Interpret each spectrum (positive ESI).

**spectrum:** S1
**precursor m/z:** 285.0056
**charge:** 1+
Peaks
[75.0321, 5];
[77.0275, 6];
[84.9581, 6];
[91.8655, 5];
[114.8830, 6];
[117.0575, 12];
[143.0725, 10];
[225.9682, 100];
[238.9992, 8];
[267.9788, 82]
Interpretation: Not annotated. RT = 169 s

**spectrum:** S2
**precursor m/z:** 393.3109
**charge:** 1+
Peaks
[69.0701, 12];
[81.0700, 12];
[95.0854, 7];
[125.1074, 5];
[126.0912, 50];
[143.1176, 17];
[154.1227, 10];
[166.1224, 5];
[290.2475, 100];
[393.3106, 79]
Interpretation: Ion formula C23H41N2O3+; adduct and structure open. (p = 0.97). RT = 314 s.
Peak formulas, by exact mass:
  393.3106 C23H41N2O3+ precursor
  290.2475 C19H32NO+
  166.1224 C10H16NO+
  154.1227 C9H16NO+
  143.1176 C7H15N2O+
  126.0912 C7H12NO+
  125.1074 C7H13N2+
  95.0854 C7H11+
  81.0700 C6H9+
  69.0701 C5H9+

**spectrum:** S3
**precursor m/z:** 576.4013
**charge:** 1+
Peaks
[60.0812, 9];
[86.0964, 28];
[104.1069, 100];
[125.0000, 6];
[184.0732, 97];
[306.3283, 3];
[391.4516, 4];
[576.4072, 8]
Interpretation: Fragments are those of a lysophosphatidylcholine. Mass fits LPC 22:2, C30H58NO7P, as [M+H]+. Double-bond position and branching are not determined. RT = 437 s.
Peak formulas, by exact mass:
  576.4072 C30H59NO7P+ precursor
  184.0732 C5H15NO4P+
  125.0000 C2H6O4P+
  104.1069 C5H14NO+
  86.0964 C5H12N+
  60.0812 C3H10N+

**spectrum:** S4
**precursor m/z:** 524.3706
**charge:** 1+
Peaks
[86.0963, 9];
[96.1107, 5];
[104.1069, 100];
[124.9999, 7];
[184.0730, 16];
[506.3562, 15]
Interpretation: Ion formula C26H55NO7P+; adduct and structure open. Likely class: Glycerophospholipids. (p = 1.00). RT = 311 s.
Peak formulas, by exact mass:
  184.0730 C5H15NO4P+
  124.9999 C2H6O4P+
  104.1069 C5H14NO+
  86.0963 C5H12N+

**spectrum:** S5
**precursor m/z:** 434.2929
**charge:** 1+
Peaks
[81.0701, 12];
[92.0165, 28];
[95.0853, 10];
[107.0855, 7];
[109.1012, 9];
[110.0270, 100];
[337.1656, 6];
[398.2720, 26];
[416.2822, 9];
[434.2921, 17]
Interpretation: Ion formula C22H44NO5S+; adduct and structure open. Likely class: Fatty Acyls. (p = 0.97). RT = 306 s.
Peak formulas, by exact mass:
  434.2921 C22H44NO5S+ precursor
  416.2822 C22H42NO4S+ (loss of H2O)
  398.2720 C22H40NO3S+ (loss of 2 H2O)
  110.0270 C2H8NO2S+
  109.1012 C8H13+
  107.0855 C8H11+
  95.0853 C7H11+
  92.0165 C2H6NOS+
  81.0701 C6H9+

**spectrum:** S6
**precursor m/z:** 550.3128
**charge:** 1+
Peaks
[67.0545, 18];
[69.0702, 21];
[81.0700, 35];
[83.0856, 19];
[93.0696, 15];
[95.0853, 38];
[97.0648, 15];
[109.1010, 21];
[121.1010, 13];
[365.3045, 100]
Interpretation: Ion formula C26H49NO9P+; adduct and structure open. Likely class: Glycerophospholipids. (p = 0.99). RT = 386 s.
Peak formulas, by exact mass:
  365.3045 C23H41O3+
  121.1010 C9H13+
  109.1010 C8H13+
  97.0648 C6H9O+
  95.0853 C7H11+
  93.0696 C7H9+
  83.0856 C6H11+
  81.0700 C6H9+
  69.0702 C5H9+
  67.0545 C5H7+

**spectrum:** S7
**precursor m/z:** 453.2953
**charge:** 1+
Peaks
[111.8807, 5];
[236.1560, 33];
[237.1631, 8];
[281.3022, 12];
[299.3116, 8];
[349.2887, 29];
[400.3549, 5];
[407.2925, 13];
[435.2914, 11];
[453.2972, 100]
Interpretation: No annotation. RT = 411 s

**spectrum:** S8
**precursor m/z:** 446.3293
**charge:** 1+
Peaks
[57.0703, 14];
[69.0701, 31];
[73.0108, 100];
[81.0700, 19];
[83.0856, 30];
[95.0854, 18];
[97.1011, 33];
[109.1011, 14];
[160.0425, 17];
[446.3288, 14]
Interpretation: Ion formula C24H48NO4S+; adduct and structure open. (p = 0.97). RT = 422 s.
Peak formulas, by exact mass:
  446.3288 C24H48NO4S+ precursor
  160.0425 C6H10NO2S+
  109.1011 C8H13+
  97.1011 C7H13+
  95.0854 C7H11+
  83.0856 C6H11+
  81.0700 C6H9+
  73.0108 C3H5S+
  69.0701 C5H9+
  57.0703 C4H9+

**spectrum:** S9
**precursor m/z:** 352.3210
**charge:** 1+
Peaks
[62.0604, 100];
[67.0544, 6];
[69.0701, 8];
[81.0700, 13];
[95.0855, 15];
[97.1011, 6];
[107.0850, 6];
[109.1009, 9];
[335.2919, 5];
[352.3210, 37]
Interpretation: NAE 20:2, C22H41NO2, [M+H]+; N-acylethanolamine by its class-specific fragments. The chain is known only by its carbons and double bonds. RT = 468 s.
Peak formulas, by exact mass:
  352.3210 C22H42NO2+ precursor
  109.1009 C8H13+
  107.0850 C8H11+
  97.1011 C7H13+
  95.0855 C7H11+
  81.0700 C6H9+
  69.0701 C5H9+
  67.0544 C5H7+
  62.0604 C2H8NO+

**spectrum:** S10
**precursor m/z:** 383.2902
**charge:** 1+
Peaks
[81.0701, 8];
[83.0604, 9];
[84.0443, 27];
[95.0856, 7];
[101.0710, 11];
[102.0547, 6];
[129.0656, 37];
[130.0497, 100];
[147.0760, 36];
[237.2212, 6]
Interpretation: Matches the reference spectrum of FA 16:1 amide of glutamine: C21H38N2O4, ion [M+H]+. The chain is known only by its carbons and double bonds. RT = 374 s.
Peak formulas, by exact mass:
  237.2212 C16H29O+
  147.0760 C5H11N2O3+
  130.0497 C5H8NO3+
  129.0656 C5H9N2O2+
  102.0547 C4H8NO2+
  101.0710 C4H9N2O+
  95.0856 C7H11+
  84.0443 C4H6NO+
  83.0604 C4H7N2+
  81.0701 C6H9+

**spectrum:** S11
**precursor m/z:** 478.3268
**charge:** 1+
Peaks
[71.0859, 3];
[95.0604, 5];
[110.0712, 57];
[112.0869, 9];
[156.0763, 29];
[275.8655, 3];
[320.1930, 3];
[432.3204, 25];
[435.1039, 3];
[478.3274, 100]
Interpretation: Likely formula C26H43N3O5 ([M+H]+, ion C26H44N3O5+). (p = 0.84). RT = 265 s.
Peak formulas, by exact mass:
  478.3274 C26H44N3O5+ precursor
  432.3204 C25H42N3O3+ (loss of CH2O2)
  156.0763 C6H10N3O2+
  112.0869 C5H10N3+
  110.0712 C5H8N3+
  95.0604 C5H7N2+
  71.0859 C5H11+

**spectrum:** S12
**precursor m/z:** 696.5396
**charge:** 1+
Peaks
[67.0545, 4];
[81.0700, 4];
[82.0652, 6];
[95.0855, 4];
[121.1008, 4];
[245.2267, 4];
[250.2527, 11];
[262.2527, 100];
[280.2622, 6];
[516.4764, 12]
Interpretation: Likely formula C40H73NO8 ([M+H]+, ion C40H74NO8+). Likely class: Sphingolipids. (p = 0.91). RT = 551 s.
Peak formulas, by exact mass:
  516.4764 C34H62NO2+
  262.2527 C18H32N+
  250.2527 C17H32N+
  95.0855 C7H11+
  82.0652 C5H8N+
  81.0700 C6H9+

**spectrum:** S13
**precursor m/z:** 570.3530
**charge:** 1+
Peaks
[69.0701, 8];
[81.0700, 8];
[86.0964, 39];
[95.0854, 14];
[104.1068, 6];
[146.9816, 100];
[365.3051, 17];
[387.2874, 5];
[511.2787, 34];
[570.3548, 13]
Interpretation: Likely formula C28H54NO7P ([M+Na]+, ion C28H54NNaO7P+). Likely class: Glycerophospholipids. (p = 0.92). RT = 395 s.
Peak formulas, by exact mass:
  570.3548 C28H54NNaO7P+ precursor
  511.2787 C25H45NaO7P+ (loss of C3H9N)
  387.2874 C23H40NaO3+
  365.3051 C23H41O3+
  146.9816 C2H5NaO4P+
  104.1068 C5H14NO+
  95.0854 C7H11+
  86.0964 C5H12N+
  81.0700 C6H9+
  69.0701 C5H9+

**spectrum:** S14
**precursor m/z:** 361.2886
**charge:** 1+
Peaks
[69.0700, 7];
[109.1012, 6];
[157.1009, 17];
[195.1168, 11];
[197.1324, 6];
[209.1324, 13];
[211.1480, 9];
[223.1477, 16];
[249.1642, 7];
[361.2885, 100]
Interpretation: Ion formula C27H37+; adduct and structure open. (p = 0.99). RT = 383 s.
Peak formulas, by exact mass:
  361.2885 C27H37+ precursor
  249.1642 C19H21+
  223.1477 C17H19+
  211.1480 C16H19+
  209.1324 C16H17+
  197.1324 C15H17+
  195.1168 C15H15+
  157.1009 C12H13+
  109.1012 C8H13+
  69.0700 C5H9+

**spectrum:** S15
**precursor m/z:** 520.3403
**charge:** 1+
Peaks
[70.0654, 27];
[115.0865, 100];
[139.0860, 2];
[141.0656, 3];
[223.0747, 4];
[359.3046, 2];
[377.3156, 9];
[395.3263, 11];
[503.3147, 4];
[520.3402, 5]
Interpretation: Best formula C25H49N3O6S as [M+H]+; not identified further. RT = 333 s.
Peak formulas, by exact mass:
  520.3402 C25H50N3O6S+ precursor
  395.3263 C23H43N2O3+
  377.3156 C23H41N2O2+
  115.0865 C5H11N2O+
  70.0654 C4H8N+

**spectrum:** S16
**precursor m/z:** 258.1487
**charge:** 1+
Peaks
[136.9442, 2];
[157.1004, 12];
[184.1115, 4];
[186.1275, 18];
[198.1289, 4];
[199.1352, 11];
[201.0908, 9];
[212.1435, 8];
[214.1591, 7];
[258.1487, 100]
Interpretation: Ion formula C16H20NO2+; adduct and structure open. (p = 0.97). RT = 206 s.
Peak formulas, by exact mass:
  258.1487 C16H20NO2+ precursor
  214.1591 C15H20N+ (loss of CO2)
  212.1435 C15H18N+ (loss of CH2O2)
  201.0908 C13H13O2+ (loss of C3H7N)
  199.1352 C14H17N+•
  186.1275 C13H16N+ (loss of C3H4O2)
  184.1115 C13H14N+ (loss of C3H6O2)
  157.1004 C12H13+

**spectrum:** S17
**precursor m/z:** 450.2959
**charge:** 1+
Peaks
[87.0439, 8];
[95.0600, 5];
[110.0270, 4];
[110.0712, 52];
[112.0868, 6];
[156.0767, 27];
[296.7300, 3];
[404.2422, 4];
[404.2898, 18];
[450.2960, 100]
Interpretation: Likely formula C24H39N3O5 ([M+H]+, ion C24H40N3O5+). Likely class: Carboxylic acids and derivatives. (p = 0.72). RT = 263 s.
Peak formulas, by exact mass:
  450.2960 C24H40N3O5+ precursor
  404.2898 C23H38N3O3+ (loss of CH2O2)
  404.2422 C23H34NO5+ (loss of CH6N2)
  156.0767 C6H10N3O2+
  112.0868 C5H10N3+
  110.0712 C5H8N3+
  95.0600 C5H7N2+
  87.0439 C4H7O2+

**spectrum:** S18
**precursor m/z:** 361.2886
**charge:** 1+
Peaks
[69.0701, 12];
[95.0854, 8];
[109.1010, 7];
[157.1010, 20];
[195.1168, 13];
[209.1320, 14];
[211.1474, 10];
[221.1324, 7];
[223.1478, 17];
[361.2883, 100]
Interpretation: Ion formula C27H37+; adduct and structure open. (p = 0.99). RT = 407 s.
Peak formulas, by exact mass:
  361.2883 C27H37+ precursor
  223.1478 C17H19+
  221.1324 C17H17+
  211.1474 C16H19+
  209.1320 C16H17+
  195.1168 C15H15+
  157.1010 C12H13+
  109.1010 C8H13+
  95.0854 C7H11+
  69.0701 C5H9+

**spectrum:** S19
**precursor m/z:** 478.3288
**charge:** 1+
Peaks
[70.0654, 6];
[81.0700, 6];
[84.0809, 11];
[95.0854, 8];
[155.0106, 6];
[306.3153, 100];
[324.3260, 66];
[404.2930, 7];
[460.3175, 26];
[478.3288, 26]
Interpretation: [M+H]+ of LPE O-19:2, C24H48NO6P. (p = 0.90). RT = 411 s.
Peak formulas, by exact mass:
  478.3288 C24H49NO6P+ precursor
  460.3175 C24H47NO5P+ (loss of H2O)
  404.2930 C21H43NO4P+ (loss of C3H6O2)
  324.3260 C21H42NO+
  306.3153 C21H40N+
  155.0106 C3H8O5P+
  95.0854 C7H11+
  84.0809 C5H10N+
  81.0700 C6H9+
  70.0654 C4H8N+

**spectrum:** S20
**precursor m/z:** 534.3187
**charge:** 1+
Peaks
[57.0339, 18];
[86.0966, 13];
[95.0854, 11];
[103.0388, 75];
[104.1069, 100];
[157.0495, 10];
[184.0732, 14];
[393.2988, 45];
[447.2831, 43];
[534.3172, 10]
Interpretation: Ion formula C31H45NNaO5+; adduct and structure open. Another ion of the same compound would help confirm this. (p = 0.94). RT = 413 s.
Peak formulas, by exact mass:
  534.3172 C31H45NNaO5+ precursor
  393.2988 C24H41O4+
  184.0732 C10H11NNaO+
  157.0495 C7H9O4+
  104.1069 C5H14NO+
  103.0388 C4H7O3+
  95.0854 C7H11+
  86.0966 C5H12N+
  57.0339 C3H5O+

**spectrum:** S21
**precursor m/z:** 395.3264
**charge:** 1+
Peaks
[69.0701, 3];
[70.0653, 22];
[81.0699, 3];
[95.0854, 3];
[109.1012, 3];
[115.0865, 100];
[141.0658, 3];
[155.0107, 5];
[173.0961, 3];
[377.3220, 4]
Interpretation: Likely formula C23H42N2O3 ([M+H]+, ion C23H43N2O3+). Likely class: Carboxylic acids and derivatives. (p = 0.93). RT = 404 s.
Peak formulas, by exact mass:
  115.0865 C5H11N2O+
  70.0653 C4H8N+

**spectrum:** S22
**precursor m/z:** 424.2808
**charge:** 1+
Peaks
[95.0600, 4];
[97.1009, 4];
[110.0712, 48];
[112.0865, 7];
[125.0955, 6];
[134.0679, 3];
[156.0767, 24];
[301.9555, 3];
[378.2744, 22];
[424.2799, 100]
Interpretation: Likely formula C22H37N3O5 ([M+H]+, ion C22H38N3O5+). Likely class: Carboxylic acids and derivatives. (p = 0.96). RT = 217 s.
Structure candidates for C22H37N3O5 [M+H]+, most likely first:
  0.13 O=C(O)CCCCCCCCCCCCCCC(=O)NC(Cc1cnc[nH]1)C(=O)O (in silico)
  0.03 CCCCCCCC(=O)OCCCCCCCC(=O)NC(Cc1cnc[nH]1)C(=O)O (in silico)
  0.84 other
Peak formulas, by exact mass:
  424.2799 C22H38N3O5+ precursor
  378.2744 C21H36N3O3+ (loss of CH2O2)
  156.0767 C6H10N3O2+
  125.0955 C8H13O+
  112.0865 C5H10N3+
  110.0712 C5H8N3+
  97.1009 C7H13+
  95.0600 C5H7N2+

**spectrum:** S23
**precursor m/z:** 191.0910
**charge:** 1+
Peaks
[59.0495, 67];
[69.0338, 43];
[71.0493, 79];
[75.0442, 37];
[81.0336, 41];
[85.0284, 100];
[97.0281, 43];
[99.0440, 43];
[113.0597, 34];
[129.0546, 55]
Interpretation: Likely formula C8H14O5 ([M+H]+, ion C8H15O5+). (p = 0.86). RT = 31 s.
Peak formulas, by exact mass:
  129.0546 C6H9O3+ (loss of C2H6O2)
  113.0597 C6H9O2+ (loss of C2H6O3)
  99.0440 C5H7O2+ (loss of C3H8O3)
  97.0281 C5H5O2+ (loss of C3H10O3)
  85.0284 C4H5O2+
  81.0336 C5H5O+
  75.0442 C3H7O2+
  71.0493 C4H7O+
  69.0338 C4H5O+
  59.0495 C3H7O+

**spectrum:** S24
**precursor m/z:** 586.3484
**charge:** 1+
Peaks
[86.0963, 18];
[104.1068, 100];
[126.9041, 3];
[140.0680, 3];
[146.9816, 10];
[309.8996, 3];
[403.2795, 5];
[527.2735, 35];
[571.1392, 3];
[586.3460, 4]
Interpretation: Likely formula C28H54NO8P ([M+Na]+, ion C28H54NNaO8P+). (p = 0.99). RT = 352 s.
Peak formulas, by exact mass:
  586.3460 C28H54NNaO8P+ precursor
  527.2735 C25H45NaO8P+ (loss of C3H9N)
  146.9816 C2H5NaO4P+
  104.1068 C5H14NO+
  86.0963 C5H12N+

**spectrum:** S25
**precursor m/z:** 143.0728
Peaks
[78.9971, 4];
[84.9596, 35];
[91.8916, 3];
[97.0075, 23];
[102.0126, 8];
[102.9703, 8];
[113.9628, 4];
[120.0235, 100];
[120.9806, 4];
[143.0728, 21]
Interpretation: No annotation. RT = 52 s

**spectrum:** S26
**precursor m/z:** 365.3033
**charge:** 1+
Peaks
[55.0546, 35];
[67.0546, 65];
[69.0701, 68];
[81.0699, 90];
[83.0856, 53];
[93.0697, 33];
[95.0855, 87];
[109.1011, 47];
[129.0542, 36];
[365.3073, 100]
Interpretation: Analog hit: MG 16:1 | [M+H-H2O]+ | delta +54.0470 | +C4H6. Ion formula C23H41O3+. The link is tentative. RT = 385 s.
Peak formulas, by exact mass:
  365.3073 C23H41O3+ precursor
  109.1011 C8H13+
  95.0855 C7H11+
  93.0697 C7H9+
  83.0856 C6H11+
  81.0699 C6H9+
  69.0701 C5H9+
  67.0546 C5H7+
  55.0546 C4H7+

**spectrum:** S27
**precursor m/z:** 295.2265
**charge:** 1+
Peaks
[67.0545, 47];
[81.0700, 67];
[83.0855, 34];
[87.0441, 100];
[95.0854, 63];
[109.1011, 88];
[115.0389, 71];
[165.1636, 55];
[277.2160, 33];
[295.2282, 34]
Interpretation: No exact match. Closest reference: FA 18:2 ([M+H-H2O]+ 263.2369), shifted by +31.9898 (+O2). Ion formula C18H31O3+. The link is tentative. RT = 414 s.
Peak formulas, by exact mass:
  295.2282 C18H31O3+ precursor
  115.0389 C5H7O3+
  109.1011 C8H13+
  95.0854 C7H11+
  87.0441 C4H7O2+
  83.0855 C6H11+
  81.0700 C6H9+
  67.0545 C5H7+

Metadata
Source given for the study: environmental samples
MS platform: Q Exactive
Sample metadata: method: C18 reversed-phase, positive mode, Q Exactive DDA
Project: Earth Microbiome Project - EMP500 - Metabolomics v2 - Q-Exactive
